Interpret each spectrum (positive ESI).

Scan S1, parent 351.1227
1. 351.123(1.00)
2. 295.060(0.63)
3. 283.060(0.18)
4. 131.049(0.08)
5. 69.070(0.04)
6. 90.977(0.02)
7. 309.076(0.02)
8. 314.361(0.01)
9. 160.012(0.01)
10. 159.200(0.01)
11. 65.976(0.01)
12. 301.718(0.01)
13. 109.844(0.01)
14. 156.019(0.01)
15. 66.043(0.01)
Main product ions: 295.060 C17H11O5+, 283.060 C16H11O5+. Composition C21H19O5+; not identified further. (p = 1.00). Retention time: 841 s.

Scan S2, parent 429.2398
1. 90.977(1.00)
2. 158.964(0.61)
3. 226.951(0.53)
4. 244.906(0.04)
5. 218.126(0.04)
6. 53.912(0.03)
No annotation. Retention time: 1080 s.

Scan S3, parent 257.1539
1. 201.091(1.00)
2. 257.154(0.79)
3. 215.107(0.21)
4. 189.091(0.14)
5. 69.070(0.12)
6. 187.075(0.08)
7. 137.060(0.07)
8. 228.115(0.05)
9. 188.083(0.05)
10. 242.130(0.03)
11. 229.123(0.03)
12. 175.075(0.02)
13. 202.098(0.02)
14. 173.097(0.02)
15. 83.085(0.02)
Fragment formulas: 215.107 C14H15O2+, 201.091 C13H13O2+, 189.091 C12H13O2+. Composition C17H21O2+; not identified further. (p = 0.99). Retention time: 822 s.

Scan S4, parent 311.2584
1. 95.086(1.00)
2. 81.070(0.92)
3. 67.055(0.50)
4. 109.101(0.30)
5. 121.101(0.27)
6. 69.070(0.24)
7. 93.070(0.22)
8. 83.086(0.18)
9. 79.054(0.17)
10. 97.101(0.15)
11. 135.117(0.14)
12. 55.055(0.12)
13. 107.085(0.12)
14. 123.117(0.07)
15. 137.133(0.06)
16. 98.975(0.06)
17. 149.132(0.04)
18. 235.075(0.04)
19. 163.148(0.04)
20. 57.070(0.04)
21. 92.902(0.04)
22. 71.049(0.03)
Fragments: 109.101 C8H13+, 95.086 C7H11+, 81.070 C6H9+, 67.055 C5H7+. Composition C19H35O3+; not identified further. (p = 1.00). Retention time: 804 s.

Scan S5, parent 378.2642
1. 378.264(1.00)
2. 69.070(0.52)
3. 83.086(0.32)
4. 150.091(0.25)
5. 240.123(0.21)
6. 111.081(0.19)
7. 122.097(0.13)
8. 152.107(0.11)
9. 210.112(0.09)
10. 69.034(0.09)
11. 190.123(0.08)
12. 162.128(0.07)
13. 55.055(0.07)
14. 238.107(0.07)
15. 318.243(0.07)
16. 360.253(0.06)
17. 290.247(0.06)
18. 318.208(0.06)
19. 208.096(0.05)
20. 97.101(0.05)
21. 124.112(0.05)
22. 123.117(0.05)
Assigned ions: 240.123 C12H18NO4+, 150.091 C9H12NO+, 122.097 C8H12N+, 111.081 C7H11O+, 83.086 C6H11+, 69.070 C5H9+. Composition C22H36NO4+; not identified further. (p = 0.99). Retention time: 824 s.

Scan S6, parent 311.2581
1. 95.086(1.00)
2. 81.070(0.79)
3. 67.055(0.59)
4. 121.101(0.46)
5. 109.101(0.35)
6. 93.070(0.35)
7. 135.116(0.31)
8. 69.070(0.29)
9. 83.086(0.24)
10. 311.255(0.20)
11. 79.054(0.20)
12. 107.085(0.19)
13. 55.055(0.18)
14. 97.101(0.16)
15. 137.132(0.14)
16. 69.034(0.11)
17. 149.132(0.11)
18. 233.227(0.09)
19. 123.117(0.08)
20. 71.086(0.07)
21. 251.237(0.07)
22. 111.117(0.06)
Fragment formulas: 95.086 C7H11+, 81.070 C6H9+. Composition C19H35O3+; not identified further. Class: Fatty Acyls. (p = 1.00). Retention time: 842 s.

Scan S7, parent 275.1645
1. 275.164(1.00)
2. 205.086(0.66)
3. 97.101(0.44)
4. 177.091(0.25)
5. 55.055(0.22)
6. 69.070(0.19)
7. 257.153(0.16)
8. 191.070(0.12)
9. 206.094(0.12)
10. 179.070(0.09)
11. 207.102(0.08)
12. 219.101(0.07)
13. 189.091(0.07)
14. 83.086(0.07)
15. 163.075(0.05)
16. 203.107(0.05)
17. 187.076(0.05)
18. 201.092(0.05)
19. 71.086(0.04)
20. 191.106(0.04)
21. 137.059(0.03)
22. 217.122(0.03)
Peaks explained: 205.086 C12H13O3+, 177.091 C11H13O2+, 97.101 C7H13+, 55.055 C4H7+. Composition C17H23O3+; not identified further. (p = 0.99). Retention time: 820 s.

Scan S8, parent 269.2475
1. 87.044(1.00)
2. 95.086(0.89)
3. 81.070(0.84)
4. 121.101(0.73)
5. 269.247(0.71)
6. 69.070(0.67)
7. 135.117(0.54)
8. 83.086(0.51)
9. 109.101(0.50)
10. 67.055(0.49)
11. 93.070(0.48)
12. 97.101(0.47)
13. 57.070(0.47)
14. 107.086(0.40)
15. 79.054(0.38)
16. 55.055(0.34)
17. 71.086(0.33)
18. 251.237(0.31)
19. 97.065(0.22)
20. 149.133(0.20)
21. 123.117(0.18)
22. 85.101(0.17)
Assigned ions: 135.117 C10H15+, 121.101 C9H13+, 95.086 C7H11+, 87.044 C4H7O2+, 81.070 C6H9+, 69.070 C5H9+. Composition C17H33O2+; not identified further. (p = 1.00). Retention time: 833 s.

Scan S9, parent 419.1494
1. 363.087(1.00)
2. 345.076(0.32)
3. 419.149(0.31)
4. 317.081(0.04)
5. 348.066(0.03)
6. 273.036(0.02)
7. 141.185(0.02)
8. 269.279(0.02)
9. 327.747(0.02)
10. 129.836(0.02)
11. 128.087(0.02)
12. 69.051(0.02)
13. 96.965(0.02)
Main product ions: 363.087 C21H15O6+, 345.076 C21H13O5+, 317.081 C20H13O4+. Composition C25H23O6+; not identified further. (p = 0.99). Retention time: 986 s.

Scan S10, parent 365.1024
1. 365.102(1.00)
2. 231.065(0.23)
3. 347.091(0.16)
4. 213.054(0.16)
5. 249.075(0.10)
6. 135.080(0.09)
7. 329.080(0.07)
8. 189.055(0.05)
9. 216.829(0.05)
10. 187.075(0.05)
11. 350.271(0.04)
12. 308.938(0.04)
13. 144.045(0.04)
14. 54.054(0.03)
Fragment formulas: 347.091 C21H15O5+, 329.080 C21H13O4+, 249.075 C13H13O5+, 231.065 C13H11O4+, 213.054 C13H9O3+, 135.080 C9H11O+. Composition C21H17O6+; not identified further. (p = 0.98). Retention time: 862 s.

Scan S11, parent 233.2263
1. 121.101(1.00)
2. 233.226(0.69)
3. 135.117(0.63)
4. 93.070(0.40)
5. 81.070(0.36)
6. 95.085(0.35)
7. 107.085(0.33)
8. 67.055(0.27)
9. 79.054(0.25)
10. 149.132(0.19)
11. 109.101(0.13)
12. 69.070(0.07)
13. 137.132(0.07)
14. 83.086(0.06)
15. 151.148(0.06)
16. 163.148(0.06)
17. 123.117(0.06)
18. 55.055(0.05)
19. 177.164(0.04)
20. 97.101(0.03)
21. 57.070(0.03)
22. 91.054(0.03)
Assigned ions: 135.117 C10H15+, 121.101 C9H13+, 107.085 C8H11+, 95.085 C7H11+, 93.070 C7H9+, 81.070 C6H9+. Composition C17H29+; not identified further. (p = 1.00). Retention time: 834 s.

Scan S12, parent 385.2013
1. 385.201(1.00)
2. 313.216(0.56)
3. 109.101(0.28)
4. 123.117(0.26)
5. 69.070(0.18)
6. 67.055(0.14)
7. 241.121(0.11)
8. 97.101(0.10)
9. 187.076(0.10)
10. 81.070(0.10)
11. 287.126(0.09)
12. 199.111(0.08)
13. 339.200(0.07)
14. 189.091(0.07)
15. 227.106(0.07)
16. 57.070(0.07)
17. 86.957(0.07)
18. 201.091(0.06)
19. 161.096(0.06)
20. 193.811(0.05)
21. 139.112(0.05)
Assigned ions: 313.216 C21H29O2+, 123.117 C9H15+, 109.101 C8H13+, 69.070 C5H9+. Best ion formula, uncertain: C23H29O5+. (p = 0.85). Retention time: 823 s.

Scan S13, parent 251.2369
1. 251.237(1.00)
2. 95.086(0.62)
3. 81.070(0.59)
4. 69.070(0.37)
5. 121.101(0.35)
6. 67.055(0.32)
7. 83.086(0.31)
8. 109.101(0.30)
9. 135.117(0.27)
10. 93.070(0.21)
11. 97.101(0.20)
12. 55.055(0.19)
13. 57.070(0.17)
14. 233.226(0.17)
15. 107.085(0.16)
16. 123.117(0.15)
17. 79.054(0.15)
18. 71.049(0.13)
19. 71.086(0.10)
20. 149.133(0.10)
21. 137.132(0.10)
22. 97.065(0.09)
Fragments: 121.101 C9H13+, 95.086 C7H11+, 81.070 C6H9+, 69.070 C5H9+. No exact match. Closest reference: FA 18:1 ([M+H-H2O]+ 265.2526), shifted by -14.0157 (-CH2). That gives C17H31O+. Retention time: 847 s.

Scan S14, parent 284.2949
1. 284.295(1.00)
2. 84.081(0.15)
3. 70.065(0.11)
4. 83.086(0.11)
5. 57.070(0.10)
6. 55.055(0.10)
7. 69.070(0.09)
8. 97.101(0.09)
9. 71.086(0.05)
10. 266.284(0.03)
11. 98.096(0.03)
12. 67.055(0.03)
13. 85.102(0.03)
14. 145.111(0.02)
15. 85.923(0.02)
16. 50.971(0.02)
Ion C18H38NO+, likely [M+H]+ of C18H37NO; structure open. (p = 0.90). Retention time: 1087 s.
Structure candidates for C18H37NO [M+H]+, most likely first: N-octadecylidenehydroxylamine, CCCCCCCCCCCCCCCCCC=NO (0.18) | none of these (0.82)

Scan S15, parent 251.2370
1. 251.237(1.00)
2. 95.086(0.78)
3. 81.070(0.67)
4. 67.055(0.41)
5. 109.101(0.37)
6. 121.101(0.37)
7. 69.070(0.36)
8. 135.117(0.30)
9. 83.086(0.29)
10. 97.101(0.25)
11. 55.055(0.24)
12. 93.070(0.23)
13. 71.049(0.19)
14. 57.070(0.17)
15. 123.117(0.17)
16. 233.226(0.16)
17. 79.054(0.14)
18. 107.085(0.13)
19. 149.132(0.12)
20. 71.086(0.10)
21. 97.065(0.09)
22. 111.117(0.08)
Fragments: 95.086 C7H11+, 81.070 C6H9+. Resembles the [M+H-H2O]+ spectrum of FA 18:1 (m/z 265.2526); the precursor differs by -CH2. Ion formula C17H31O+. Retention time: 807 s.

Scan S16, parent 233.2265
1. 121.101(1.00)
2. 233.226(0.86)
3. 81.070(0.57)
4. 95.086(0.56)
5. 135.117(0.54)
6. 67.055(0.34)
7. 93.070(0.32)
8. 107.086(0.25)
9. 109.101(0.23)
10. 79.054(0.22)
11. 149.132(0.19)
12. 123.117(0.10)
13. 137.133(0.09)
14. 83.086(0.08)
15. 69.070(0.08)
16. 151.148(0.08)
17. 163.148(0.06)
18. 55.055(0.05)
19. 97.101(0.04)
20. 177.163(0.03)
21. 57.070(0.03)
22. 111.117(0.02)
Assigned ions: 121.101 C9H13+, 95.086 C7H11+, 81.070 C6H9+. Composition C17H29+; not identified further. (p = 1.00) Co-elutes with S15, which gives this ion as a fragment: possibly formed in the source. Retention time: 806 s.

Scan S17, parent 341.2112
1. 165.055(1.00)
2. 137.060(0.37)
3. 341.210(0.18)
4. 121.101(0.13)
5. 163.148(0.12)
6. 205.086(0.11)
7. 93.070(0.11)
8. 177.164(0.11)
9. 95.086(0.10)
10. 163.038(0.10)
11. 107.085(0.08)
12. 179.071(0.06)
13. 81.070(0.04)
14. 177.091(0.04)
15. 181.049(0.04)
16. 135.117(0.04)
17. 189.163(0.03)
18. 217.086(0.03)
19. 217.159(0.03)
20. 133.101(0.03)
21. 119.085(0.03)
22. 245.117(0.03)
Composition C22H29O3+; not identified further. (p = 0.97). Retention time: 737 s.

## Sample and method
Mass spectrometer: Q Exactive
Preparation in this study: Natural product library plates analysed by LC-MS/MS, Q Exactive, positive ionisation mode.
This injection: method: Q Exactive, positive mode; material: natural product library plate
Dataset: NIH NPAC ACONN Natural Products - Q-Exactive - Positive
MassIVE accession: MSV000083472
